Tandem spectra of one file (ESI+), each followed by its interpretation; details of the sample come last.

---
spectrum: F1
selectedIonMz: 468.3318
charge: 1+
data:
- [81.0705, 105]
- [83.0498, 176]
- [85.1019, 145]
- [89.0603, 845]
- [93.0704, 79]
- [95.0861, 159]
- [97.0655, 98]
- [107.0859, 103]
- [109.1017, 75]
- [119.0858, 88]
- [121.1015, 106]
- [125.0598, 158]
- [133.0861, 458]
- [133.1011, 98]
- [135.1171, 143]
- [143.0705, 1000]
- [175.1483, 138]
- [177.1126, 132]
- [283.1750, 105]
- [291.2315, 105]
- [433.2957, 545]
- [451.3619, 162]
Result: C26H46NO6+; most likely C26H42O6 as [M+NH4]+. No structure assigned. Confidence 0.96. RT = 10.9 min.
Fragment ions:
  m/z 433.2957 C26H41O5+ (loss of H2O + NH3)
  m/z 175.1483 C13H19+
  m/z 143.0705 C7H11O3+
  m/z 135.1171 C10H15+
  m/z 133.1011 C10H13+
  m/z 125.0598 C7H9O2+
  m/z 121.1015 C9H13+
  m/z 119.0858 C9H11+
  m/z 109.1017 C8H13+
  m/z 107.0859 C8H11+
  m/z 97.0655 C6H9O+
  m/z 95.0861 C7H11+
  m/z 93.0704 C7H9+
  m/z 85.1019 C6H13+
  m/z 83.0498 C5H7O+
  m/z 81.0705 C6H9+

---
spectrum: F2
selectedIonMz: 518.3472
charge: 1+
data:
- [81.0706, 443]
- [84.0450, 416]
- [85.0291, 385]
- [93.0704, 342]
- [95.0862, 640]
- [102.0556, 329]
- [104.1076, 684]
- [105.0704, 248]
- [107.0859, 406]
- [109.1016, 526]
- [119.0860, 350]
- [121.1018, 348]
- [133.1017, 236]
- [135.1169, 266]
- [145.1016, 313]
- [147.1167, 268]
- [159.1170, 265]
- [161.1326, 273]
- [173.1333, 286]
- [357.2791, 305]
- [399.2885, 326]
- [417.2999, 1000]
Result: Composition C30H48NO6+; not identified further. Confidence 0.91. RT = 10.9 min.
Fragment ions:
  m/z 417.2999 C26H41O4+
  m/z 357.2791 C24H37O2+
  m/z 173.1333 C13H17+
  m/z 161.1326 C12H17+
  m/z 159.1170 C12H15+
  m/z 147.1167 C11H15+
  m/z 145.1016 C11H13+
  m/z 135.1169 C10H15+
  m/z 133.1017 C10H13+
  m/z 121.1018 C9H13+
  m/z 119.0860 C9H11+
  m/z 109.1016 C8H13+
  m/z 107.0859 C8H11+
  m/z 105.0704 C8H9+
  m/z 104.1076 C5H14NO+
  m/z 102.0556 C4H8NO2+
  m/z 95.0862 C7H11+
  m/z 93.0704 C7H9+
  m/z 85.0291 C4H5O2+
  m/z 84.0450 C4H6NO+
  m/z 81.0706 C6H9+

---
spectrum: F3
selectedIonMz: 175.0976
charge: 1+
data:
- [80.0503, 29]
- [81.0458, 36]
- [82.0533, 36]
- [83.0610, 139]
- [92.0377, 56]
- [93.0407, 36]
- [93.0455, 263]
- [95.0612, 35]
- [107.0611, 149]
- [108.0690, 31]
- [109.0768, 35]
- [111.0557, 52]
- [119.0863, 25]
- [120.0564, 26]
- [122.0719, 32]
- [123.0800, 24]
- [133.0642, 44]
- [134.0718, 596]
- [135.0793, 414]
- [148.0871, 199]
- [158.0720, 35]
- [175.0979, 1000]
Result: Composition C9H11N4+; not identified further. Confidence 0.97. RT = 11.2 min.
Fragment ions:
  m/z 175.0979 C9H11N4+ precursor
  m/z 158.0720 C9H8N3+ (loss of NH3)
  m/z 148.0871 C8H10N3+ (loss of HCN)
  m/z 135.0793 C7H9N3+•
  m/z 134.0718 C7H8N3+ (loss of C2H3N)
  m/z 122.0719 C6H8N3+ (loss of C3H3N)
  m/z 120.0564 C6H6N3+ (loss of C3H5N)
  m/z 109.0768 C6H9N2+ (loss of C3H2N2)
  m/z 107.0611 C6H7N2+ (loss of C3H4N2)
  m/z 95.0612 C5H7N2+ (loss of C4H4N2)
  m/z 93.0455 C5H5N2+ (loss of C4H6N2)
  m/z 83.0610 C4H7N2+ (loss of C5H4N2)
  m/z 81.0458 C4H5N2+ (loss of C5H6N2)
  m/z 80.0503 C5H6N+ (loss of C4H5N3)

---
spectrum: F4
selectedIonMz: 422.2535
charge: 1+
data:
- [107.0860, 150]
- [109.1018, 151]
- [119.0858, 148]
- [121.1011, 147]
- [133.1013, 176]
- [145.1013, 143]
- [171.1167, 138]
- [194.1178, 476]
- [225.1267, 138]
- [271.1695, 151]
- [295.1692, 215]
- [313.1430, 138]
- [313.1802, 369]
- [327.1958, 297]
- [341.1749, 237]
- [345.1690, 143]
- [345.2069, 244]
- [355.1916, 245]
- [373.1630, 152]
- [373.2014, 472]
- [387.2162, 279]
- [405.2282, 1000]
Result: Composition C23H36NO6+; not identified further. Confidence 1.00. RT = 10.3 min.
Fragment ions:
  m/z 405.2282 C23H33O6+ (loss of NH3)
  m/z 373.2014 C22H29O5+ (loss of CH7NO)
  m/z 355.1916 C22H27O4+ (loss of CH9NO2)
  m/z 345.2069 C21H29O4+ (loss of C2H7NO2)
  m/z 341.1749 C21H25O4+ (loss of C2H11NO2)
  m/z 327.1958 C21H27O3+ (loss of C2H9NO3)
  m/z 313.1802 C20H25O3+
  m/z 295.1692 C20H23O2+
  m/z 271.1695 C18H23O2+
  m/z 194.1178 C11H16NO2+
  m/z 171.1167 C13H15+
  m/z 145.1013 C11H13+
  m/z 133.1013 C10H13+
  m/z 121.1011 C9H13+
  m/z 119.0858 C9H11+
  m/z 109.1018 C8H13+
  m/z 107.0860 C8H11+

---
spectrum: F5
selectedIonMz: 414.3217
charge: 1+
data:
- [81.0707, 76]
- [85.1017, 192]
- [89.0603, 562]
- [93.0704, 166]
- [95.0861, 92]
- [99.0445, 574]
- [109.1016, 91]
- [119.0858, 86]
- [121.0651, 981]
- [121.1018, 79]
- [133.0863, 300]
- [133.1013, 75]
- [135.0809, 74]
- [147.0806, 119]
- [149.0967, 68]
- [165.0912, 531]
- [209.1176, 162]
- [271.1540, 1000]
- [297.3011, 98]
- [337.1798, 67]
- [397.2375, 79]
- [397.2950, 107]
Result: Composition C23H44NO5+; not identified further. Confidence 1.00. RT = 10.7 min.
Fragment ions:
  m/z 397.2950 C23H41O5+ (loss of NH3)
  m/z 271.1540 C14H23O5+
  m/z 209.1176 C12H17O3+
  m/z 165.0912 C10H13O2+
  m/z 149.0967 C10H13O+
  m/z 147.0806 C10H11O+
  m/z 135.0809 C9H11O+
  m/z 133.1013 C10H13+
  m/z 121.1018 C9H13+
  m/z 121.0651 C8H9O+
  m/z 119.0858 C9H11+
  m/z 109.1016 C8H13+
  m/z 99.0445 C5H7O2+
  m/z 95.0861 C7H11+
  m/z 93.0704 C7H9+
  m/z 85.1017 C6H13+
  m/z 81.0707 C6H9+

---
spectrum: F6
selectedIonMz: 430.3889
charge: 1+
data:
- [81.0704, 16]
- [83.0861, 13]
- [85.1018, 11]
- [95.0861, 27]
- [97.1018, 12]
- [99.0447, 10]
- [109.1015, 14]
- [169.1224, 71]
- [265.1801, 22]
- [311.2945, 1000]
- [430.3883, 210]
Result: Composition C25H52NO4+; not identified further. Class: Fatty Acyls. Confidence 0.93. RT = 10.8 min.
Fragment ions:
  m/z 430.3883 C25H52NO4+ precursor
  m/z 311.2945 C20H39O2+
  m/z 169.1224 C10H17O2+

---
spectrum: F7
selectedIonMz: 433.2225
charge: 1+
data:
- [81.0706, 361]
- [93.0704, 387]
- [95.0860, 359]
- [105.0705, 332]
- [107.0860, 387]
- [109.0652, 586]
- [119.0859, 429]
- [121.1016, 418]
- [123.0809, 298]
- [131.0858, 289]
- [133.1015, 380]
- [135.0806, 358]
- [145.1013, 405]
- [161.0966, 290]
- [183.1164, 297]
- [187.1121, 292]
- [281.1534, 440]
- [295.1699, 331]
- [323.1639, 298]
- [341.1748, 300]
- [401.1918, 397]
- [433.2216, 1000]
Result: Composition C24H33O7+; not identified further. Confidence 1.00. RT = 10.2 min.
Fragment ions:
  m/z 433.2216 C24H33O7+ precursor
  m/z 341.1748 C21H25O4+ (loss of C3H8O3)
  m/z 295.1699 C20H23O2+
  m/z 281.1534 C19H21O2+
  m/z 187.1121 C13H15O+
  m/z 161.0966 C11H13O+
  m/z 145.1013 C11H13+
  m/z 135.0806 C9H11O+
  m/z 133.1015 C10H13+
  m/z 131.0858 C10H11+
  m/z 123.0809 C8H11O+
  m/z 121.1016 C9H13+
  m/z 119.0859 C9H11+
  m/z 109.0652 C7H9O+
  m/z 107.0860 C8H11+
  m/z 105.0705 C8H9+
  m/z 95.0860 C7H11+
  m/z 93.0704 C7H9+
  m/z 81.0706 C6H9+

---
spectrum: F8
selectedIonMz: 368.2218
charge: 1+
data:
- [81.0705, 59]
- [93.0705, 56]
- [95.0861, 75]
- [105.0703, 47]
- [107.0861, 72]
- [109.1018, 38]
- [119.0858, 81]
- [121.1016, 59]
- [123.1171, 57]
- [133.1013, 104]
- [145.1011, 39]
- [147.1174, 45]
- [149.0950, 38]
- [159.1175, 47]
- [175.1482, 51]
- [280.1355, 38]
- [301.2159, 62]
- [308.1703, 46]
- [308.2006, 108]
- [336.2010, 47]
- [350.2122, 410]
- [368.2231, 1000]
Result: Composition C23H30NO3+; not identified further. Confidence 1.00. RT = 10.7 min.
Fragment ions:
  m/z 368.2231 C23H30NO3+ precursor
  m/z 350.2122 C23H28NO2+ (loss of H2O)
  m/z 280.1355 C18H18NO2+ (loss of C5H12O)
  m/z 175.1482 C13H19+
  m/z 159.1175 C12H15+
  m/z 147.1174 C11H15+
  m/z 145.1011 C11H13+
  m/z 133.1013 C10H13+
  m/z 123.1171 C9H15+
  m/z 121.1016 C9H13+
  m/z 119.0858 C9H11+
  m/z 109.1018 C8H13+
  m/z 107.0861 C8H11+
  m/z 105.0703 C8H9+
  m/z 95.0861 C7H11+
  m/z 93.0705 C7H9+
  m/z 81.0705 C6H9+

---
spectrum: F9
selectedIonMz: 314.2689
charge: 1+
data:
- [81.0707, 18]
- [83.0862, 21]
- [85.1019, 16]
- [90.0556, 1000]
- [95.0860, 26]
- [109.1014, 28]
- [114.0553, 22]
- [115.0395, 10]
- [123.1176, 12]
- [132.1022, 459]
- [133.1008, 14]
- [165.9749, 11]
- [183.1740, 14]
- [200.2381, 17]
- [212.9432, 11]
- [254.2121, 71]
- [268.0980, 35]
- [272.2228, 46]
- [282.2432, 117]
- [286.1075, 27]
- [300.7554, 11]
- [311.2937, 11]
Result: C18H36NO3+; most likely C18H35NO3 as [M+H]+. No structure assigned. Class: Carboxylic acids and derivatives. Confidence 0.94. RT = 10.9 min.
Fragment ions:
  m/z 282.2432 C17H32NO2+ (loss of CH4O)
  m/z 272.2228 C15H30NO3+ (loss of C3H6)
  m/z 254.2121 C15H28NO2+ (loss of C3H8O)
  m/z 132.1022 C6H14NO2+
  m/z 90.0556 C3H8NO2+

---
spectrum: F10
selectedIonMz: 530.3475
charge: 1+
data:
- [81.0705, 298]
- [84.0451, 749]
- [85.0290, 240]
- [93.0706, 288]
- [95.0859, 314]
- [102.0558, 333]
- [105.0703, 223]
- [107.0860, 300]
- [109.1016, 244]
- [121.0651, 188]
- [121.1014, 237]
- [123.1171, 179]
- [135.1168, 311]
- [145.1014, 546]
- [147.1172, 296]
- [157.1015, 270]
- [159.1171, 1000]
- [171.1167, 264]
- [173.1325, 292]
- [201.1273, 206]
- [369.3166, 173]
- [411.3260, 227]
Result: Composition C31H48NO6+; not identified further. Confidence 0.99. RT = 11.2 min.
Fragment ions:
  m/z 411.3260 C28H43O2+
  m/z 369.3166 C26H41O+
  m/z 201.1273 C14H17O+
  m/z 173.1325 C13H17+
  m/z 171.1167 C13H15+
  m/z 159.1171 C12H15+
  m/z 157.1015 C12H13+
  m/z 147.1172 C11H15+
  m/z 145.1014 C11H13+
  m/z 135.1168 C10H15+
  m/z 123.1171 C9H15+
  m/z 121.1014 C9H13+
  m/z 121.0651 C8H9O+
  m/z 109.1016 C8H13+
  m/z 107.0860 C8H11+
  m/z 105.0703 C8H9+
  m/z 102.0558 C4H8NO2+
  m/z 95.0859 C7H11+
  m/z 93.0706 C7H9+
  m/z 85.0290 C4H5O2+
  m/z 84.0451 C4H6NO+
  m/z 81.0705 C6H9+

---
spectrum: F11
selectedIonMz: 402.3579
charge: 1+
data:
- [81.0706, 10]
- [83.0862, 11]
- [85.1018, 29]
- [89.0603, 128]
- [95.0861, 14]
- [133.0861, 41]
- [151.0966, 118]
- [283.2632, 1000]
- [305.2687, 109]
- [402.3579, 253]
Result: Tentative composition C23H48NO4+. Confidence 0.74. RT = 10.3 min.
Fragment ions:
  m/z 402.3579 C23H48NO4+ precursor
  m/z 305.2687 C17H37O4+ (loss of C6H11N)
  m/z 283.2632 C18H35O2+
  m/z 151.0966 C6H15O4+

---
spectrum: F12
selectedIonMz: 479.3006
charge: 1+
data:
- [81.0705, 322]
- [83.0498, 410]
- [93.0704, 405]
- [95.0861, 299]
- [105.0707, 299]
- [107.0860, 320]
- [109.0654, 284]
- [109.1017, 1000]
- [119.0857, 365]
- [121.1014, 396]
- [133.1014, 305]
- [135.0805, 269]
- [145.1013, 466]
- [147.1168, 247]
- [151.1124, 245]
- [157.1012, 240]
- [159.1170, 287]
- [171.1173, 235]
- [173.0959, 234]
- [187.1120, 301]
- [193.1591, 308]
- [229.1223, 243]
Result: Composition C27H43O7+; not identified further. Confidence 1.00. RT = 10.3 min.
Fragment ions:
  m/z 229.1223 C15H17O2+
  m/z 193.1591 C13H21O+
  m/z 187.1120 C13H15O+
  m/z 173.0959 C12H13O+
  m/z 171.1173 C13H15+
  m/z 159.1170 C12H15+
  m/z 157.1012 C12H13+
  m/z 151.1124 C10H15O+
  m/z 147.1168 C11H15+
  m/z 145.1013 C11H13+
  m/z 135.0805 C9H11O+
  m/z 133.1014 C10H13+
  m/z 121.1014 C9H13+
  m/z 119.0857 C9H11+
  m/z 109.1017 C8H13+
  m/z 109.0654 C7H9O+
  m/z 107.0860 C8H11+
  m/z 105.0707 C8H9+
  m/z 95.0861 C7H11+
  m/z 93.0704 C7H9+
  m/z 83.0498 C5H7O+
  m/z 81.0705 C6H9+

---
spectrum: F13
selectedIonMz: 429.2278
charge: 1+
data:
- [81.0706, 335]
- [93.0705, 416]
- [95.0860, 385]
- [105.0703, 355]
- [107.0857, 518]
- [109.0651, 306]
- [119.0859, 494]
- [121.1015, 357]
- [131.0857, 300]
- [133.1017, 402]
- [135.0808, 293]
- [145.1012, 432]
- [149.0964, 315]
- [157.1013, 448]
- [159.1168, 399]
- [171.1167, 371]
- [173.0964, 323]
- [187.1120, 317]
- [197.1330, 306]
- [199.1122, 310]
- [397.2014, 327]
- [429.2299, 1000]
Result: Composition C25H33O6+; not identified further. Confidence 0.97. RT = 10.2 min.
Fragment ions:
  m/z 429.2299 C25H33O6+ precursor
  m/z 397.2014 C24H29O5+ (loss of CH4O)
  m/z 199.1122 C14H15O+
  m/z 197.1330 C15H17+
  m/z 187.1120 C13H15O+
  m/z 173.0964 C12H13O+
  m/z 171.1167 C13H15+
  m/z 159.1168 C12H15+
  m/z 157.1013 C12H13+
  m/z 149.0964 C10H13O+
  m/z 145.1012 C11H13+
  m/z 135.0808 C9H11O+
  m/z 133.1017 C10H13+
  m/z 131.0857 C10H11+
  m/z 121.1015 C9H13+
  m/z 119.0859 C9H11+
  m/z 109.0651 C7H9O+
  m/z 107.0857 C8H11+
  m/z 105.0703 C8H9+
  m/z 95.0860 C7H11+
  m/z 93.0705 C7H9+
  m/z 81.0706 C6H9+

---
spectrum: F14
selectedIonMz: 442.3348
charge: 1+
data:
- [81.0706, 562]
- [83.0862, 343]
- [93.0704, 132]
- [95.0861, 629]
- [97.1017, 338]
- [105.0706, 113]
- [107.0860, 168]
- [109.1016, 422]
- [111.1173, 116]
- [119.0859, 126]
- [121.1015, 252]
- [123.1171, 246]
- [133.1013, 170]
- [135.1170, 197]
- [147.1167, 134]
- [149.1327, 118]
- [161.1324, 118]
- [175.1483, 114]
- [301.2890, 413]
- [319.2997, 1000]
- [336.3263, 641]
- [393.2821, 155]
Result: Formula only (level 4): C25H47NO3S, [M+H]+. RT = 11.4 min.
Fragment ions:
  m/z 393.2821 C24H41O2S+ (loss of CH7NO)
  m/z 336.3263 C22H42NO+
  m/z 319.2997 C22H39O+
  m/z 301.2890 C22H37+
  m/z 175.1483 C13H19+
  m/z 161.1324 C12H17+
  m/z 149.1327 C11H17+
  m/z 147.1167 C11H15+
  m/z 135.1170 C10H15+
  m/z 133.1013 C10H13+
  m/z 123.1171 C9H15+
  m/z 121.1015 C9H13+
  m/z 119.0859 C9H11+
  m/z 111.1173 C8H15+
  m/z 109.1016 C8H13+
  m/z 107.0860 C8H11+
  m/z 105.0706 C8H9+
  m/z 97.1017 C7H13+
  m/z 95.0861 C7H11+
  m/z 93.0704 C7H9+
  m/z 83.0862 C6H11+
  m/z 81.0706 C6H9+

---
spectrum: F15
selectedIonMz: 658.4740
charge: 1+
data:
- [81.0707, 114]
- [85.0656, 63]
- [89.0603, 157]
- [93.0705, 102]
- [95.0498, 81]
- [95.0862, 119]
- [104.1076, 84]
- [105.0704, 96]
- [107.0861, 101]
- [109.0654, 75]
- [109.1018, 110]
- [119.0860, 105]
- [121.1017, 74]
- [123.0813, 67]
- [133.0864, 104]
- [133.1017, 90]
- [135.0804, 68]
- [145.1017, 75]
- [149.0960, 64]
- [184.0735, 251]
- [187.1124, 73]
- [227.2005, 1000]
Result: C32H68NO12+; most likely C32H64O12 as [M+NH4]+. No structure assigned. Confidence 0.95. RT = 10.6 min.
Fragment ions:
  m/z 227.2005 C14H27O2+
  m/z 187.1124 C13H15O+
  m/z 184.0735 C9H12O4+•
  m/z 149.0960 C10H13O+
  m/z 145.1017 C11H13+
  m/z 135.0804 C9H11O+
  m/z 133.1017 C10H13+
  m/z 133.0864 C6H13O3+
  m/z 123.0813 C8H11O+
  m/z 121.1017 C9H13+
  m/z 119.0860 C9H11+
  m/z 109.1018 C8H13+
  m/z 109.0654 C7H9O+
  m/z 107.0861 C8H11+
  m/z 105.0704 C8H9+
  m/z 95.0862 C7H11+
  m/z 95.0498 C6H7O+
  m/z 93.0705 C7H9+
  m/z 89.0603 C4H9O2+
  m/z 85.0656 C5H9O+
  m/z 81.0707 C6H9+
Possible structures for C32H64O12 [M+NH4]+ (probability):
  CCCCCCCCCCCC(=O)OCCOCCOCCOCCOCCOCCOCCOCCOCCOCCO 0.53
  other 0.47

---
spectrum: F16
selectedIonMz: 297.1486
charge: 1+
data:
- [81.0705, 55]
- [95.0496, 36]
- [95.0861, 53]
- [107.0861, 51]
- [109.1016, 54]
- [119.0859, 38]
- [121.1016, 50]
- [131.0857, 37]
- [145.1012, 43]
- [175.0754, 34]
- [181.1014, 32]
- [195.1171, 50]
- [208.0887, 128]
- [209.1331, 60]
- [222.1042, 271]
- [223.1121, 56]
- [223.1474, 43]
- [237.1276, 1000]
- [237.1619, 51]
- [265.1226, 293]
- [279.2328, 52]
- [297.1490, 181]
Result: Composition C19H21O3+; not identified further. Confidence 1.00. RT = 10.3 min.
Fragment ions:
  m/z 297.1490 C19H21O3+ precursor
  m/z 265.1226 C18H17O2+ (loss of CH4O)
  m/z 237.1276 C17H17O+ (loss of C2H4O2)
  m/z 223.1121 C16H15O+ (loss of C3H6O2)
  m/z 222.1042 C16H14O+•
  m/z 209.1331 C16H17+ (loss of C3H4O3)
  m/z 208.0887 C15H12O+•
  m/z 195.1171 C15H15+
  m/z 145.1012 C11H13+
  m/z 121.1016 C9H13+
  m/z 109.1016 C8H13+
  m/z 107.0861 C8H11+
  m/z 95.0861 C7H11+
  m/z 81.0705 C6H9+

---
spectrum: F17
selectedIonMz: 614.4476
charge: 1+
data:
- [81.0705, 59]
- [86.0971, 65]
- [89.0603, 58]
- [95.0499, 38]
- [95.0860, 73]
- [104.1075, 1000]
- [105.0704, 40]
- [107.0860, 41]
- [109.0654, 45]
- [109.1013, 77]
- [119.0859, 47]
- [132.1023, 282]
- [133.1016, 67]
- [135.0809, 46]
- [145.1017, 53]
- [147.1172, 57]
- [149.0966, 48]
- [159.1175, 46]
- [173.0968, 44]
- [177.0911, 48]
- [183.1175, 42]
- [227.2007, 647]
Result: Composition C30H64NO11+; not identified further. Confidence 0.94. RT = 10.6 min.
Fragment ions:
  m/z 227.2007 C14H27O2+
  m/z 183.1175 C14H15+
  m/z 177.0911 C11H13O2+
  m/z 173.0968 C12H13O+
  m/z 159.1175 C12H15+
  m/z 149.0966 C10H13O+
  m/z 147.1172 C11H15+
  m/z 145.1017 C11H13+
  m/z 135.0809 C9H11O+
  m/z 133.1016 C10H13+
  m/z 119.0859 C9H11+
  m/z 109.1013 C8H13+
  m/z 109.0654 C7H9O+
  m/z 107.0860 C8H11+
  m/z 105.0704 C8H9+
  m/z 95.0860 C7H11+
  m/z 89.0603 C4H9O2+
  m/z 81.0705 C6H9+

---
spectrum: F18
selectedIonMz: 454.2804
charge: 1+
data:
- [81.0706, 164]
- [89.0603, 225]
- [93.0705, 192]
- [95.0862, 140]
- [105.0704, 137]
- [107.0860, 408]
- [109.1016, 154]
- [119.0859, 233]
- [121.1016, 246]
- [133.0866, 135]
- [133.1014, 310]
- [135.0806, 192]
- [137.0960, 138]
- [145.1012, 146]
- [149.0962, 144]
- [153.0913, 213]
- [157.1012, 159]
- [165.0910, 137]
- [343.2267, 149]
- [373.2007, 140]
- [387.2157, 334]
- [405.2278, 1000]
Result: C24H40NO7+; most likely C24H36O7 as [M+NH4]+. No structure assigned. Confidence 0.98. RT = 10.5 min.
Fragment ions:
  m/z 405.2278 C23H33O6+ (loss of CH7NO)
  m/z 343.2267 C22H31O3+
  m/z 165.0910 C10H13O2+
  m/z 157.1012 C12H13+
  m/z 153.0913 C9H13O2+
  m/z 149.0962 C10H13O+
  m/z 145.1012 C11H13+
  m/z 137.0960 C9H13O+
  m/z 135.0806 C9H11O+
  m/z 133.1014 C10H13+
  m/z 121.1016 C9H13+
  m/z 119.0859 C9H11+
  m/z 109.1016 C8H13+
  m/z 107.0860 C8H11+
  m/z 105.0704 C8H9+
  m/z 95.0862 C7H11+
  m/z 93.0705 C7H9+
  m/z 81.0706 C6H9+

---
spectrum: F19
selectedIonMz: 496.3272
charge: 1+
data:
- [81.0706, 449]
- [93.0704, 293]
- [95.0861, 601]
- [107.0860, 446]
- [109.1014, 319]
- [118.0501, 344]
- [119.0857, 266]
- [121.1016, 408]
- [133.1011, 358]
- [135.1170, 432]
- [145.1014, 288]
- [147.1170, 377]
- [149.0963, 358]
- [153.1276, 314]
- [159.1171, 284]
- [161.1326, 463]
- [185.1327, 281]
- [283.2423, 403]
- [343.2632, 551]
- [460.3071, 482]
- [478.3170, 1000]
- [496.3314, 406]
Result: Composition C27H46NO7+; not identified further. Confidence 0.98. RT = 10.8 min.
Fragment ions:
  m/z 496.3314 C27H46NO7+ precursor
  m/z 478.3170 C27H44NO6+ (loss of H2O)
  m/z 460.3071 C27H42NO5+ (loss of 2 H2O)
  m/z 343.2632 C23H35O2+
  m/z 283.2423 C21H31+
  m/z 185.1327 C14H17+
  m/z 161.1326 C12H17+
  m/z 159.1171 C12H15+
  m/z 153.1276 C10H17O+
  m/z 149.0963 C10H13O+
  m/z 147.1170 C11H15+
  m/z 145.1014 C11H13+
  m/z 135.1170 C10H15+
  m/z 133.1011 C10H13+
  m/z 121.1016 C9H13+
  m/z 119.0857 C9H11+
  m/z 118.0501 C4H8NO3+
  m/z 109.1014 C8H13+
  m/z 107.0860 C8H11+
  m/z 95.0861 C7H11+
  m/z 93.0704 C7H9+
  m/z 81.0706 C6H9+

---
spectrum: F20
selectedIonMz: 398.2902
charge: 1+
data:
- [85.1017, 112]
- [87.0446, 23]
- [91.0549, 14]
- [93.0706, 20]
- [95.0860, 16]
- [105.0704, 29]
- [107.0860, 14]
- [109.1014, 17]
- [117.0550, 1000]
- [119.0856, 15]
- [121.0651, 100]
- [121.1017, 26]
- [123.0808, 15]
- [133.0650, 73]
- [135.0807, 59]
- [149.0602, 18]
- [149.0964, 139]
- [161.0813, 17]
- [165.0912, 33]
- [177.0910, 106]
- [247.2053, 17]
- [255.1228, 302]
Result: Composition C22H40NO5+; not identified further. Class: Phenol ethers. Confidence 1.00. RT = 11.0 min.
Fragment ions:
  m/z 255.1228 C13H19O5+
  m/z 177.0910 C11H13O2+
  m/z 149.0964 C10H13O+
  m/z 135.0807 C9H11O+
  m/z 133.0650 C9H9O+
  m/z 121.0651 C8H9O+
  m/z 117.0550 C5H9O3+
  m/z 85.1017 C6H13+

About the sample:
Source given for the study: environmental samples
Instrument: Q Exactive
Preparation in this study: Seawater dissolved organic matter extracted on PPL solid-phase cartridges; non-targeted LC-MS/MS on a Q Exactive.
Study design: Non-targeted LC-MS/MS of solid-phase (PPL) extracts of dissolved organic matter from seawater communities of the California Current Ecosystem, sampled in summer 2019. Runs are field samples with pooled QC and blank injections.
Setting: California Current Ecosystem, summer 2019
Extract: PPL solid-phase extraction
Material: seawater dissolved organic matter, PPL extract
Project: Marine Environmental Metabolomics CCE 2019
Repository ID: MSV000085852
